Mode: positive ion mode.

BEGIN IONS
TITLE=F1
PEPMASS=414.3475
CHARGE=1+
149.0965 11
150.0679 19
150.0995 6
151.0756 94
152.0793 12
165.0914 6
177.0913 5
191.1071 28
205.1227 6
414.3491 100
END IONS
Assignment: No annotation. Observed at 646 s.

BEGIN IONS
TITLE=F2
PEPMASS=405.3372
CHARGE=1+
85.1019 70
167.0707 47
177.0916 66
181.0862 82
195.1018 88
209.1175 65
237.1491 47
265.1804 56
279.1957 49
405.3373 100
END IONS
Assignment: Best ion formula, uncertain: C26H45O3+. Observed at 667 s.
Peaks: m/z 405.3373 C26H45O3+ (precursor); m/z 279.1957 C17H27O3+; m/z 265.1804 C16H25O3+; m/z 237.1491 C14H21O3+; m/z 209.1175 C12H17O3+; m/z 195.1018 C11H15O3+; m/z 181.0862 C10H13O3+; m/z 177.0916 C11H13O2+; m/z 167.0707 C9H11O3+; m/z 85.1019 C6H13+

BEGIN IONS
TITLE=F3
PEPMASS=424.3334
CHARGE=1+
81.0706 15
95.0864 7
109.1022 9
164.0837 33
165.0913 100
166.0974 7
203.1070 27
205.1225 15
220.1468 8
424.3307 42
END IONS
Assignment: The ion is best explained as C29H44O2+. Observed at 669 s.
Peaks: m/z 424.3307 C29H44O2+ (precursor); m/z 205.1225 C13H17O2+; m/z 203.1070 C13H15O2+; m/z 165.0913 C10H13O2+; m/z 164.0837 C10H12O2+•; m/z 109.1022 C8H13+; m/z 95.0864 C7H11+; m/z 81.0706 C6H9+

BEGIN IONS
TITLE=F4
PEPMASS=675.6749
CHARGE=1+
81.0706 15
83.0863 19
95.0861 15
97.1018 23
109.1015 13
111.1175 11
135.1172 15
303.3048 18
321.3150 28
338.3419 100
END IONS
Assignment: Composition C44H87N2O2+; not identified further. Observed at 671 s.
Peaks: m/z 338.3419 C22H44NO+; m/z 321.3150 C22H41O+; m/z 303.3048 C22H39+; m/z 135.1172 C10H15+; m/z 111.1175 C8H15+; m/z 109.1015 C8H13+; m/z 97.1018 C7H13+; m/z 95.0861 C7H11+; m/z 83.0863 C6H11+; m/z 81.0706 C6H9+

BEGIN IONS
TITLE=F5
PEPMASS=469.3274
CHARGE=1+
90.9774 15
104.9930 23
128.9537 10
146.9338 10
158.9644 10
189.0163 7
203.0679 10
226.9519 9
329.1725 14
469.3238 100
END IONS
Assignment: No confident match or formula. Observed at 692 s.

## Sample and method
Sample origin: Mus musculus
Mass spectrometer: Q Exactive
Treatment: iron-enriched diet (0.6% Fe)
Time: day 82
Health: healthy
Extract: methanol-water (4:1)
Material: feces
Method: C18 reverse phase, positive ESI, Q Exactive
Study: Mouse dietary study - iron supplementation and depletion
